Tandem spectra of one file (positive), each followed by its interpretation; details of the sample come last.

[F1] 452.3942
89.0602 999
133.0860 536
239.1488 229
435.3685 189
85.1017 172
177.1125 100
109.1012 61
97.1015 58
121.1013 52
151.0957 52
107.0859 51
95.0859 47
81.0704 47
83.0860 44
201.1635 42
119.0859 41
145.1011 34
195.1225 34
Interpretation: Likely formula C24H50O6 ([M+NH4]+, ion C24H54NO6+). Likely class: Organooxygen compounds. Confidence 0.94. Eluted at 11.2 min.
Ranked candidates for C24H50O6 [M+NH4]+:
  CCCCCCCCCCCCCCOCCOCCOCCOCCOCCO, p=0.52
  none of these, p=0.48
Peak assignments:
  81.0704 C6H9+
  83.0860 C6H11+
  85.1017 C6H13+
  95.0859 C7H11+
  97.1015 C7H13+
  107.0859 C8H11+
  109.1012 C8H13+
  119.0859 C9H11+
  151.0957 C6H15O4+
  201.1635 C15H21+
  239.1488 C10H23O6+
  435.3685 C24H51O6+ (loss of NH3)

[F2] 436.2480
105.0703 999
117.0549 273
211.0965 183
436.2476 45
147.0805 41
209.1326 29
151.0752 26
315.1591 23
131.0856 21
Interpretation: Ion formula C27H34NO4+; adduct and structure open. Likely class: Benzene and substituted derivatives. Confidence 0.96. Eluted at 10.7 min.
Peak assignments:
  105.0703 C8H9+
  117.0549 C5H9O3+
  147.0805 C10H11O+
  211.0965 C11H15O4+
  436.2476 precursor

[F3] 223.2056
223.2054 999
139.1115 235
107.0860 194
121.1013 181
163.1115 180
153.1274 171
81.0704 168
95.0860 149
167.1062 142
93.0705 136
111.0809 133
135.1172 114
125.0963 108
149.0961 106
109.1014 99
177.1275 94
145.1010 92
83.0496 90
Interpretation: Ion formula C15H27O+; adduct and structure open. Confidence 1.00. Eluted at 10.7 min.
Peak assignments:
  81.0704 C6H9+
  83.0496 C5H7O+
  93.0705 C7H9+
  95.0860 C7H11+
  107.0860 C8H11+
  109.1014 C8H13+
  111.0809 C7H11O+
  125.0963 C8H13O+ (loss of C7H14)
  135.1172 C10H15+ (loss of C5H12O)
  139.1115 C9H15O+ (loss of C6H12)
  153.1274 C10H17O+ (loss of C5H10)
  223.2054 precursor

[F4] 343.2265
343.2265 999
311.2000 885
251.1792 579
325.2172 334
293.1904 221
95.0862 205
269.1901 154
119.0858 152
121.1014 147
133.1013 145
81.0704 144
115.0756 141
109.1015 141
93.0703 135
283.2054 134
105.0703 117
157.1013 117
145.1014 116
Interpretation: Ion formula C22H31O3+; adduct and structure open. Confidence 1.00. Eluted at 10.9 min.
Peak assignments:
  81.0704 C6H9+
  93.0703 C7H9+
  95.0862 C7H11+
  105.0703 C8H9+
  109.1015 C8H13+
  115.0756 C6H11O2+
  119.0858 C9H11+
  157.1013 C12H13+
  251.1792 C19H23+ (loss of C3H8O3)
  269.1901 C19H25O+ (loss of C3H6O2)
  283.2054 C20H27O+ (loss of C2H4O2)
  293.1904 C21H25O+ (loss of CH6O2)
  311.2000 C21H27O2+ (loss of CH4O)
  325.2172 C22H29O2+ (loss of H2O)
  343.2265 precursor

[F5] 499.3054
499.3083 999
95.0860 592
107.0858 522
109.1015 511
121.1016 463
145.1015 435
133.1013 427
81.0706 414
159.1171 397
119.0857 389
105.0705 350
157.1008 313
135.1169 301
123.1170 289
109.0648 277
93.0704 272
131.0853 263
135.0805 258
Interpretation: Ion formula C30H43O6+; adduct and structure open. Confidence 1.00. Eluted at 10.7 min.
Peak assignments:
  81.0706 C6H9+
  93.0704 C7H9+
  95.0860 C7H11+
  105.0705 C8H9+
  107.0858 C8H11+
  109.0648 C7H9O+
  109.1015 C8H13+
  119.0857 C9H11+
  123.1170 C9H15+
  131.0853 C10H11+
  135.1169 C10H15+
  157.1008 C12H13+
  499.3083 precursor

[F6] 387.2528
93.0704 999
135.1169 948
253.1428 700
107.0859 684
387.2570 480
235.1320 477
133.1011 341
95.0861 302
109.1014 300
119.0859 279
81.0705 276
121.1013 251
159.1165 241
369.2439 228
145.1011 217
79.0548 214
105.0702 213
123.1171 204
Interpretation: Ion formula C24H35O4+; adduct and structure open. Confidence 1.00. Eluted at 10.7 min.
Peak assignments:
  79.0548 C6H7+
  81.0705 C6H9+
  93.0704 C7H9+
  95.0861 C7H11+
  105.0702 C8H9+
  107.0859 C8H11+
  109.1014 C8H13+
  119.0859 C9H11+
  123.1171 C9H15+
  135.1169 C10H15+
  235.1320 C14H19O3+
  253.1428 C14H21O4+
  387.2570 precursor

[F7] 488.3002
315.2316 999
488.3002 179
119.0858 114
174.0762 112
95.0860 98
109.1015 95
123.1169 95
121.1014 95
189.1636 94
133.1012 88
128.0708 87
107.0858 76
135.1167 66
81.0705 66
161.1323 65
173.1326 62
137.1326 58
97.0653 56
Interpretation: Ion formula C28H42NO6+; adduct and structure open. Confidence 0.94. Eluted at 10.7 min.
Peak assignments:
  81.0705 C6H9+
  95.0860 C7H11+
  97.0653 C6H9O+
  107.0858 C8H11+
  109.1015 C8H13+
  119.0858 C9H11+
  123.1169 C9H15+
  128.0708 C6H10NO2+
  135.1167 C10H15+
  137.1326 C10H17+
  161.1323 C12H17+
  173.1326 C13H17+
  174.0762 C7H12NO4+
  189.1636 C14H21+
  315.2316 C21H31O2+
  488.3002 precursor

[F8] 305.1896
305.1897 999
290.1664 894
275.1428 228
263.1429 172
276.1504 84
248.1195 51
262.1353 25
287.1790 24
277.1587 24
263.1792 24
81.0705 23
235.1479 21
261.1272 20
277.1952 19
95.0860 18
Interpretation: Ion formula C22H25O+; adduct and structure open. Confidence 0.98. Eluted at 11.1 min.
Peak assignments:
  263.1429 C19H19O+ (loss of C3H6)
  275.1428 C20H19O+ (loss of C2H6)
  290.1664 C21H22O+•
  305.1897 precursor

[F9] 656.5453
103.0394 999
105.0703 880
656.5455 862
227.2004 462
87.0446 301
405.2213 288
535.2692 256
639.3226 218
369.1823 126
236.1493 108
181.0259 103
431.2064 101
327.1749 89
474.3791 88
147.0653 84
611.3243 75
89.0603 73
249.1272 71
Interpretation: DGTS or DGTA betaine lipid; DGTS 28:0; C38H73NO7; [M+H]+. Eluted at 10.8 min.
Peak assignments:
  87.0446 C4H7O2+
  103.0394 C4H7O3+
  105.0703 C8H9+
  147.0653 C6H11O4+
  227.2004 C14H27O2+
  236.1493 C10H22NO5+
  249.1272 C18H17O+
  474.3791 C26H52NO6+
  656.5455 precursor

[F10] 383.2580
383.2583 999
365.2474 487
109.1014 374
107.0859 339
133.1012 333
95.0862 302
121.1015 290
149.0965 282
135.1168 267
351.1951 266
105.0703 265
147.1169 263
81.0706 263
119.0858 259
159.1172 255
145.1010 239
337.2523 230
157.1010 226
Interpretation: Ion formula C25H35O3+; adduct and structure open. Likely class: Prenol lipids. Confidence 0.98. Eluted at 10.7 min.
Peak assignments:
  81.0706 C6H9+
  95.0862 C7H11+
  105.0703 C8H9+
  107.0859 C8H11+
  109.1014 C8H13+
  119.0858 C9H11+
  135.1168 C10H15+
  147.1169 C11H15+
  157.1010 C12H13+
  337.2523 C24H33O+ (loss of CH2O2)
  365.2474 C25H33O2+ (loss of H2O)
  383.2583 precursor

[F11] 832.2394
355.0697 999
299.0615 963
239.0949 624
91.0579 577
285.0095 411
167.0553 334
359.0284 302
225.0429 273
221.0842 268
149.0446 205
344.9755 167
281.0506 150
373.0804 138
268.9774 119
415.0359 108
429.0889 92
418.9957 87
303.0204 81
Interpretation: Not annotated. Eluted at 11.5 min.

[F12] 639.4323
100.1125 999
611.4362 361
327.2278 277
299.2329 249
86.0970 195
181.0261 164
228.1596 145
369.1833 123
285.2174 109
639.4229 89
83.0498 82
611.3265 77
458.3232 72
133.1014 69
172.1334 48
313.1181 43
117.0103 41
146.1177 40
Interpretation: Likely formula C33H58N4O8 ([M+H]+, ion C33H59N4O8+). Confidence 0.96. Eluted at 10.9 min.
Ranked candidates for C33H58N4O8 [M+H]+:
  Sporidesmolide-I, CC(C)CC1N=C(O)C(C(C)C)N=C(O)C(C(C)C)OC(=O)C(CC(C)C)N(C)C(=O)C(C(C)C)N=C(O)C(C(C)C)OC1=O, p=0.30
  CC(C)CC1NC(=O)C(C(C)C)NC(=O)CC(C)COC(=O)C(CC(C)C)N(C)C(=O)C(C(C)C)NC(=O)C(C(C)C)OC1=O, p=0.15
  none of these, p=0.55
Peak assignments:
  83.0498 C5H7O+
  86.0970 C5H12N+
  100.1125 C6H14N+
  172.1334 C9H18NO2+
  228.1596 C12H22NO3+
  285.2174 C15H29N2O3+
  299.2329 C16H31N2O3+
  313.1181 C17H17N2O4+
  327.2278 C17H31N2O4+
  458.3232 C23H44N3O6+

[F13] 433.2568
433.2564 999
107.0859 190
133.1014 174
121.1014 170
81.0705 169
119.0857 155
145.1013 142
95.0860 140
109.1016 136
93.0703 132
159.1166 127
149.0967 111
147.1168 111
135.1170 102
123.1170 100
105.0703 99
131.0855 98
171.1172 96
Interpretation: Ion formula C25H37O6+; adduct and structure open. Confidence 0.98. Eluted at 10.6 min.
Peak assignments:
  81.0705 C6H9+
  93.0703 C7H9+
  95.0860 C7H11+
  105.0703 C8H9+
  107.0859 C8H11+
  109.1016 C8H13+
  119.0857 C9H11+
  123.1170 C9H15+
  131.0855 C10H11+
  135.1170 C10H15+
  147.1168 C11H15+
  171.1172 C13H15+
  433.2564 precursor

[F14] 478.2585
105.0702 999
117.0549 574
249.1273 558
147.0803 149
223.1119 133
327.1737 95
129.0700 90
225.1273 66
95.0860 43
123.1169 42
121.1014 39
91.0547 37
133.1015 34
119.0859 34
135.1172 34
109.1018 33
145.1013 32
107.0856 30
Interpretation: Best ion formula, uncertain: C29H36NO5+. Confidence 0.72. Eluted at 10.8 min.
Peak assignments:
  95.0860 C7H11+
  105.0702 C8H9+
  117.0549 C5H9O3+
  123.1169 C9H15+
  129.0700 C10H9+
  147.0803 C10H11O+
  223.1119 C16H15O+
  225.1273 C16H17O+
  249.1273 C18H17O+
  327.1737 C24H23O+

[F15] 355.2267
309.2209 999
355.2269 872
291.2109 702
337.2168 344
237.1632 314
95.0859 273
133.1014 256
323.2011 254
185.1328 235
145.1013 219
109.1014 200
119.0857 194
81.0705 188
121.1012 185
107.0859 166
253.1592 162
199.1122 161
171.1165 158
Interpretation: Ion formula C23H31O3+; adduct and structure open. Confidence 1.00. Eluted at 10.6 min.
Peak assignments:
  81.0705 C6H9+
  95.0859 C7H11+
  107.0859 C8H11+
  109.1014 C8H13+
  119.0857 C9H11+
  171.1165 C13H15+
  185.1328 C14H17+
  199.1122 C14H15O+
  237.1632 C18H21+
  253.1592 C18H21O+
  291.2109 C22H27+ (loss of CH2O2 + H2O)
  309.2209 C22H29O+ (loss of CH2O2)
  323.2011 C22H27O2+ (loss of CH4O)
  337.2168 C23H29O2+ (loss of H2O)
  355.2269 precursor

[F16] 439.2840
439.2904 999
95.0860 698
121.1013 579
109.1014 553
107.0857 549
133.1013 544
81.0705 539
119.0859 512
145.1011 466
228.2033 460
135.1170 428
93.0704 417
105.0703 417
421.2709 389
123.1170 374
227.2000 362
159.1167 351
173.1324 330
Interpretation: Level 3: related to the [M+H]+ ion of a known compound, CC1(C(=O)O)CCC2(C)CCC3(C)C(=C2C1)CC(=O)C1C2(C)CCC(=O)C(C)(C)C2CCC13C, with -C2H6 (-30.0470 Da). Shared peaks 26, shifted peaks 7. So [M+H]+ of C28H38O4. The link is tentative. Eluted at 10.7 min.
Peak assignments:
  81.0705 C6H9+
  93.0704 C7H9+
  95.0860 C7H11+
  105.0703 C8H9+
  107.0857 C8H11+
  109.1014 C8H13+
  119.0859 C9H11+
  123.1170 C9H15+
  135.1170 C10H15+
  173.1324 C13H17+

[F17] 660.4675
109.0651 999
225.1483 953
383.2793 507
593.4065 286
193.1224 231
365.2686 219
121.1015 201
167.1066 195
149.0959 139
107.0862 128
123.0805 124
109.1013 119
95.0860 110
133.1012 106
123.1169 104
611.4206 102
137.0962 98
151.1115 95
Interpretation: Likely formula C35H62O10 ([M+NH4]+, ion C35H66NO10+). Confidence 0.99. Eluted at 11.3 min.
Peak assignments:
  95.0860 C7H11+
  107.0862 C8H11+
  109.0651 C7H9O+
  109.1013 C8H13+
  123.1169 C9H15+
  137.0962 C9H13O+
  151.1115 C10H15O+
  167.1066 C10H15O2+
  193.1224 C12H17O2+
  225.1483 C13H21O3+
  365.2686 C22H37O4+
  383.2793 C22H39O5+
  593.4065 C34H57O8+ (loss of CH9NO2)

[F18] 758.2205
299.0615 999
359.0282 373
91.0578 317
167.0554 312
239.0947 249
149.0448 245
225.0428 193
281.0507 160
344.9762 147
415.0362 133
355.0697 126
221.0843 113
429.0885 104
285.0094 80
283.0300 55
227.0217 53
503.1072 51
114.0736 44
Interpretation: Not annotated. Eluted at 11.5 min.

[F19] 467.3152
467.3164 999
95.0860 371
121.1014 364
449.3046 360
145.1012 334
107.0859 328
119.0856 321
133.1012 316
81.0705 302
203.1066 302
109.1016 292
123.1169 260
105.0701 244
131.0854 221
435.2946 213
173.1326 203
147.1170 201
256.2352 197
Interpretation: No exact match. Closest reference: a known compound, CC1(C(=O)O)CCC2(C)CCC3(C)C(=C2C1)CC(=O)C1C2(C)CCC(=O)C(C)(C)C2CCC13C ([M+H]+ 469.3312), shifted by -2.0157 (-H2). 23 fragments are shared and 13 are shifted. Likely C30H42O4, observed as [M+H]+. Likely change: two fewer hydrogens (one more ring or double bond). The link is tentative. Eluted at 11.2 min.
Peak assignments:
  81.0705 C6H9+
  95.0860 C7H11+
  105.0701 C8H9+
  107.0859 C8H11+
  109.1016 C8H13+
  119.0856 C9H11+
  123.1169 C9H15+
  131.0854 C10H11+
  147.1170 C11H15+
  173.1326 C13H17+
  449.3046 C30H41O3+ (loss of H2O)
  467.3164 precursor

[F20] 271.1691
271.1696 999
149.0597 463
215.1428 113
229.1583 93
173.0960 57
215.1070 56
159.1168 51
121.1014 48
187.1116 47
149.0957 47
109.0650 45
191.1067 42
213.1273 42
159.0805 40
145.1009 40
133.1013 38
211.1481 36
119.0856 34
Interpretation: Ion formula C18H23O2+; adduct and structure open. Confidence 0.99. Eluted at 10.6 min.
Peak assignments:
  109.0650 C7H9O+
  119.0856 C9H11+
  149.0597 C9H9O2+
  159.0805 C11H11O+
  187.1116 C13H15O+ (loss of C5H8O)
  191.1067 C12H15O2+ (loss of C6H8)
  211.1481 C16H19+ (loss of C2H4O2)
  213.1273 C15H17O+ (loss of C3H6O)
  215.1070 C14H15O2+ (loss of C4H8)
  215.1428 C15H19O+ (loss of C3H4O)
  229.1583 C16H21O+ (loss of C2H2O)
  271.1696 precursor

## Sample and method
Source given for the study: environmental samples
Instrument: Q Exactive
Preparation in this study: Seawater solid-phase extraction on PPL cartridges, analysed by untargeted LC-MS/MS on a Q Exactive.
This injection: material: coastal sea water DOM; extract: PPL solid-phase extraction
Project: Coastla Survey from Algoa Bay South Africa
